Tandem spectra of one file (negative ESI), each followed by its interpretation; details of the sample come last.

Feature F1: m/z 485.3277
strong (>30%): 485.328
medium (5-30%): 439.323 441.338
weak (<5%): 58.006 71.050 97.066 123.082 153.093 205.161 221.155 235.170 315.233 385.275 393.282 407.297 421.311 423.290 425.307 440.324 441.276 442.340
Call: Ion formula C30H45O5-; adduct and structure open. Likely class: Prenol lipids. Collision energy 27.5.
Annotated peaks: 485.328 = precursor | 441.338 = C29H45O3- (CO2 lost) | 439.323 = C29H43O3- (CH2O2 lost) | 425.307 = C28H41O3- (C2H4O2 lost) | 423.290 = C28H39O3- (C2H6O2 lost) | 421.311 = C29H41O2- (CH2O2 + H2O lost) | 407.297 = C28H39O2- (C2H6O3 lost) | 393.282 = C27H37O2- (C3H8O3 lost) | 385.275 = C25H37O3- | 315.233 = C21H31O2- | 235.170 = C15H23O2- | 221.155 = C14H21O2- | 205.161 = C14H21O- | 153.093 = C9H13O2- | 123.082 = C8H11O- | 97.066 = C6H9O- | 71.050 = C4H7O-

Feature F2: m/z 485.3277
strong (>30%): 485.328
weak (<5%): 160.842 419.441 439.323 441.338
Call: Ion formula C30H45O5-; adduct and structure open. Collision energy 27.5.
Annotated peaks: 485.328 = precursor | 441.338 = C29H45O3- (CO2 lost) | 439.323 = C29H43O3- (CH2O2 lost)

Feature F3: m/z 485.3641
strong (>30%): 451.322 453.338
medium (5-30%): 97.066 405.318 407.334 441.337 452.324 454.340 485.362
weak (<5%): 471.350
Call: C31H49O4-; most likely C31H50O4 as [M-H]-. No structure assigned. Likely class: Prenol lipids. Collision energy 27.5.
Annotated peaks: 485.362 = precursor | 471.350 = C30H47O4- (CH2 lost) | 453.338 = C30H45O3- (CH4O lost) | 451.322 = C30H43O3- (CH6O lost) | 441.337 = C29H45O3- (C2H4O lost) | 407.334 = C29H43O- (C2H6O3 lost) | 405.318 = C29H41O- (C2H8O3 lost) | 97.066 = C6H9O-

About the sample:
Species named by the depositors: Stachyurus yunnanensis
Acquired on: Q Exactive
Dataset: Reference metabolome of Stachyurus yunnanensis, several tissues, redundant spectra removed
